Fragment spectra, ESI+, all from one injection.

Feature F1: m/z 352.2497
Major: 165.0911 [C10H13O2+], 93.0704 [C7H9+], 119.0858 [C9H11+], 147.0805 [C10H11O+], 91.0548 [C7H7+], 105.0703 [C8H9+], 117.0701 [C9H9+], 79.0548 [C6H7+], 133.1013 [C10H13+], 131.0857 [C10H11+], 121.1014 [C9H13+], 107.0859 [C8H11+], 161.0962 [C11H13O+], 81.0705 [C6H9+], 149.0962 [C10H13O+], 129.0700 [C10H9+], 135.0806 [C9H11O+], 95.0496 [C6H7O+], 81.0341 [C5H5O+], 299.2010 [C20H27O2+], 145.1012 [C11H13+], 171.1168 [C13H15+].
Annotation?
C20H34NO4+; most likely C20H30O4 as [M+NH4]+. No structure assigned. Confidence 0.95. Retention 5.7 min.

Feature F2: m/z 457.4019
Major: 457.4001 [C26H53N2O4+ (precursor)], 116.0708 [C5H10NO2+], 398.3268 [C23H44NO4+]. Minor: 158.0811 [C7H12NO3+], 380.3142, 91.9507, 285.2434 [C17H33O3+], 235.2535, 112.0760 [C6H10NO+], 308.3242, 105.0694 [C8H9+], 135.1168 [C10H15+], 337.0443, 81.0706 [C6H9+], 375.7969, 88.0763 [C4H10NO+], 95.0860 [C7H11+], 354.9101.
Best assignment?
Composition C26H53N2O4+; not identified further. Confidence 0.99. Retention 5.8 min.

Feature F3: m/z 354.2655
Major: 117.0701 [C9H9+], 301.2161 [C20H29O2+], 91.0547 [C7H7+], 161.0961 [C11H13O+], 131.0857 [C10H11+], 119.0857 [C9H11+], 133.1013 [C10H13+], 105.0702 [C8H9+], 93.0704 [C7H9+], 157.1012 [C12H13+], 81.0705 [C6H9+], 183.1168 [C14H15+], 79.0548 [C6H7+], 145.1012 [C11H13+], 143.0855 [C11H11+], 95.0860 [C7H11+], 169.1011 [C13H13+], 283.2054 [C20H27O+], 173.1325 [C13H17+], 187.1119 [C13H15O+], 129.0700 [C10H9+], 199.1118.
Identity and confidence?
Composition C20H36NO4+; not identified further. Confidence 1.00. Retention 5.8 min.

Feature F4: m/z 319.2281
Major: 319.2265 [C20H31O3+ (precursor)], 301.2161 [C20H29O2+], 252.2038, 283.2056 [C20H27O+], 95.0860 [C7H11+], 270.2146, 81.0704 [C6H9+], 93.0704 [C7H9+], 83.0861 [C6H11+], 131.0856 [C10H11+], 117.0702 [C9H9+], 217.1588 [C15H21O+], 119.0858 [C9H11+], 91.0547 [C7H7+], 141.0910 [C8H13O2+], 79.0548 [C6H7+], 121.1013 [C9H13+], 145.1013 [C11H13+], 133.1013 [C10H13+], 173.1173 [C9H17O3+], 139.1118 [C9H15O+], 174.1208.
Which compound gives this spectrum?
Composition C20H31O3+; not identified further. Confidence 0.99. Retention 5.8 min.
Ranked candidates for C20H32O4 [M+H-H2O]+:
  11-deoxy Prostaglandin E2, CCCCCC(O)C=CC1CCC(=O)C1CC=CCCCC(=O)O, p=12%
  not listed, p=88%

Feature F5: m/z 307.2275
Major: 165.1274 [C11H17O+], 307.2271 [C19H31O3+ (precursor)], 289.2161 [C19H29O2+]. Minor: 191.1432 [C13H19O+], 99.0807 [C6H11O+], 173.1324, 137.0958, 271.2058, 109.0652, 95.0861, 107.0858, 119.0856, 81.0706, 201.1280, 93.0702.
Best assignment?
Composition C19H31O3+; not identified further. Confidence 1.00. Retention 5.9 min.

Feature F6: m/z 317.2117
Major: 317.2100 [C20H29O3+ (precursor)], 109.1015 [C8H13+], 299.2007 [C20H27O2+], 93.0704 [C7H9+], 149.0962 [C10H13O+], 107.0859 [C8H11+], 131.0856 [C10H11+], 215.1434 [C15H19O+], 119.0858 [C9H11+], 91.0547 [C7H7+], 79.0548 [C6H7+], 147.0805 [C10H11O+], 121.0651 [C8H9O+], 137.0963 [C9H13O+], 81.0705 [C6H9+], 95.0860 [C7H11+], 105.0703 [C8H9+], 145.1014 [C11H13+], 117.0701 [C9H9+], 121.1013 [C9H13+], 163.1117 [C11H15O+], 187.1479 [C14H19+].
Which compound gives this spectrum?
Composition C20H29O3+; not identified further. Confidence 1.00. Retention 6.1 min.

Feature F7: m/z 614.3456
Major: 222.1488 [C13H20NO2+], 164.1070 [C10H14NO+], 514.2914 [C28H40N3O6+], 91.0547 [C7H7+], 323.1963 [C17H27N2O4+], 86.0970 [C5H12N+], 388.2231 [C21H30N3O4+], 293.1493 [C15H21N2O4+], 265.1544 [C14H21N2O3+]. Minor: 275.1389 [C15H19N2O3+], 208.0970 [C11H14NO3+], 333.1808 [C18H25N2O4+], 540.2709 [C29H38N3O7+], 312.2539 [C18H34NO3+], 337.1394 [C16H21N2O6+], 432.2129 [C22H30N3O6+], 254.1545 [C17H20NO+], 596.3334 [C33H46N3O7+], 275.2013 [C18H27O2+], 496.2810, 236.0920, 116.0709.
What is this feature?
C33H48N3O8+; most likely C33H47N3O8 as [M+H]+. No structure assigned. Confidence 0.99. Retention 6.2 min.

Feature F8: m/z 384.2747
Major: 188.0917 [C8H14NO4+], 384.2744 [C21H38NO5+ (precursor)], 294.2426 [C18H32NO2+], 266.2477 [C17H32NO+]. Minor: 366.2639 [C21H36NO4+], 85.1017 [C6H13+], 116.0709.
Annotation?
Composition C21H38NO5+; not identified further. Class: Carboxylic acids and derivatives. Confidence 0.99. Retention 6.2 min.

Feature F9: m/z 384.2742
Major: 188.0917 [C8H14NO4+], 384.2744 [C21H38NO5+ (precursor)], 266.2476 [C17H32NO+], 294.2423 [C18H32NO2+]. Minor: 366.2640 [C21H36NO4+], 116.0708 [C5H10NO2+], 85.1017.
Which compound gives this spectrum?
Composition C21H38NO5+; not identified further. Class: Carboxylic acids and derivatives. Confidence 0.99. Retention 6.3 min.

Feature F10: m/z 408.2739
Major: 221.1900 [C15H25O+], 408.2744 [C23H38NO5+ (precursor)], 95.0860 [C7H11+], 81.0704 [C6H9+], 290.2479 [C19H32NO+], 188.0917 [C8H14NO4+], 109.1014 [C8H13+]. Minor: 83.0860 [C6H11+], 318.2435 [C20H32NO2+], 390.2647 [C23H36NO4+], 123.1169 [C9H15+], 97.1017 [C7H13+], 133.1014 [C10H13+], 203.1794 [C15H23+], 137.0961 [C9H13O+], 137.1329 [C10H17+], 391.3011, 121.1011, 147.1171, 95.0496, 93.0702, 135.1170.
Best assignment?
Composition C23H38NO5+; not identified further. Class: Carboxylic acids and derivatives. Confidence 0.99. Retention 6.3 min.

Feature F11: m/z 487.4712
Major: 433.4403 [C30H57O+], 487.4720 [C30H63O4+ (precursor)], 415.4299 [C30H55+], 97.1016 [C7H13+], 95.0860 [C7H11+], 81.0705 [C6H9+], 451.4506 [C30H59O2+], 83.0861 [C6H11+], 109.1015 [C8H13+], 111.1171 [C8H15+], 469.4612 [C30H61O3+], 123.1171 [C9H15+], 137.1324 [C10H17+]. Minor: 125.1329 [C9H17+], 135.1171 [C10H15+], 151.1481 [C11H19+], 121.1014 [C9H13+], 407.4247 [C28H55O+], 85.1016 [C6H13+], 389.4136 [C28H53+], 391.3937, 165.1637.
Annotation?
Composition C30H63O4+; not identified further. Class: Fatty Acyls. Confidence 1.00. Retention 6.7 min.

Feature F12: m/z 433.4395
Major: 433.4402 [C30H57O+ (precursor)], 81.0705 [C6H9+], 95.0861 [C7H11+], 415.4302 [C30H55+], 109.1015 [C8H13+], 97.1017 [C7H13+]. Minor: 83.0861 [C6H11+], 123.1171 [C9H15+], 111.1169 [C8H15+], 135.1168 [C10H15+], 121.1013 [C9H13+], 137.1323 [C10H17+], 93.0704 [C7H9+], 125.1325 [C9H17+], 151.1484 [C11H19+], 85.0658 [C5H9O+], 85.1018 [C6H13+], 149.1321 [C11H17+], 415.0353, 79.0548 [C6H7+], 121.0654, 107.0860 [C8H11+].
Best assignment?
Composition C30H57O+; not identified further. Confidence 0.98. Retention 6.7 min.

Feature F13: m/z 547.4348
Major: 301.2164 [C20H29O2+], 275.2003 [C18H27O2+], 529.4258 [C34H57O4+], 81.0704 [C6H9+], 293.2110 [C18H29O3+], 95.0861 [C7H11+], 319.2275 [C20H31O3+], 283.2050 [C20H27O+], 121.1013 [C9H13+], 93.0704 [C7H9+], 135.1169 [C10H15+], 109.1016 [C8H13+], 107.0862 [C8H11+], 91.0547 [C7H7+], 133.1015 [C10H13+], 131.0855 [C10H11+], 117.0702 [C9H9+], 79.0551 [C6H7+], 105.0703 [C8H9+], 123.1171 [C9H15+], 257.1901 [C18H25O+], 217.1588 [C15H21O+].
Identity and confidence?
The ion is best explained as C34H59O5+. Retention 6.9 min.

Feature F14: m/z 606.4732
Major: 301.2162 [C20H29O2+], 299.2005 [C20H27O2+], 319.2266 [C20H31O3+], 262.2528 [C18H32N+], 590.5502, 317.2112 [C20H29O3+], 555.4412, 573.4529, 283.2055 [C20H27O+], 117.0701 [C9H9+], 131.0855 [C10H11+], 133.1012 [C10H13+], 91.0547 [C7H7+], 81.0704 [C6H9+], 189.1273 [C13H17O+], 171.1170 [C13H15+], 281.1900 [C20H25O+], 119.0857 [C9H11+], 143.0858 [C11H11+], 129.0699 [C10H9+], 105.0703 [C8H9+], 145.1011 [C11H13+].
Annotation?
Composition C36H64NO6+; not identified further. Confidence 0.97. Retention 7.0 min.

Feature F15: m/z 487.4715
Major: 433.4405 [C30H57O+], 97.1017 [C7H13+], 487.4715 [C30H63O4+ (precursor)], 95.0860 [C7H11+], 415.4300 [C30H55+], 81.0705 [C6H9+], 451.4515 [C30H59O2+], 109.1015 [C8H13+], 83.0862 [C6H11+], 111.1172 [C8H15+], 238.2249, 123.1169 [C9H15+], 470.3559, 469.4655, 237.2223 [C16H29O+], 137.1329 [C10H17+], 306.2507, 324.2622, 87.0445 [C4H7O2+], 121.1014 [C9H13+]. Minor: 125.1324 [C9H17+], 135.1167 [C10H15+].
Identity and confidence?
C30H63O4+; most likely C30H62O4 as [M+H]+. No structure assigned. Class: Fatty Acyls. Confidence 0.95. Retention 7.0 min.
Ranked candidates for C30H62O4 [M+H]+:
  triacontane-1,3,27,29-tetrol, CC(O)CC(O)CCCCCCCCCCCCCCCCCCCCCCCC(O)CCO, p=26%
  not listed, p=74%

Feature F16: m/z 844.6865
Major: 682.6346 [C42H84NO5+], 664.6242 [C42H82NO4+], 262.2528 [C18H32N+], 280.2635 [C18H34NO+], 646.6147 [C42H80NO3+]. Minor: 298.2751 [C18H36NO2+], 263.2367 [C18H31O+], 844.6929 [C48H94NO10+ (precursor)], 245.2265 [C18H29+], 95.0858 [C7H11+], 81.0704 [C6H9+], 384.3837, 119.0858, 426.3943, 628.6052, 133.1011, 315.7972, 93.0701, 107.0857, 316.2852, 83.0860, 123.1174.
Annotation?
C48H94NO10+; most likely C48H93NO10 as [M+H]+. No structure assigned. Class: Sphingolipids. Confidence 0.96. Retention 7.2 min.

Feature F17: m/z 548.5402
Major: 208.2061 [C14H26N+], 548.5410 [C36H70NO2+ (precursor)], 226.2169 [C14H28NO+]. Minor: 196.2065 [C13H26N+], 264.2686 [C18H34N+], 530.5299 [C36H68NO+], 208.1858, 95.0858, 91.9496, 93.0705.
Annotation?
Composition C36H70NO2+; not identified further. Class: Sphingolipids. Confidence 1.00. Retention 7.3 min.

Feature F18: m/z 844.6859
Major: 682.6347 [C42H84NO5+], 664.6238 [C42H82NO4+], 262.2530 [C18H32N+], 280.2639 [C18H34NO+], 646.6164 [C42H80NO3+]. Minor: 298.2737 [C18H36NO2+], 384.3853, 571.4737, 573.4824, 95.0861, 628.5968, 263.2374, 549.4905, 511.2781, 703.5366, 133.1018, 437.2397, 135.1171, 239.1303.
What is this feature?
C48H94NO10+; most likely C48H93NO10 as [M+H]+. No structure assigned. Class: Sphingolipids. Confidence 0.97. Retention 7.4 min.

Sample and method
Organism or sample type: Rivularia
Mass spectrometer: Q Exactive
Preparation in this study: Extract in CH2Cl2/MeOH, C18 SPE fractionation, preparative HPLC. Micro-flow UHPLC (Kinetex C18 150x1 mm) with Q Exactive, positive DDA MS/MS, 5-99% ACN gradient.
Method: metabolomics LC-MS/MS, positive mode, Q Exactive
Dataset: Native Metabolomics Protease Inhibitor Screening of Cyanobacteria Extracts
MassIVE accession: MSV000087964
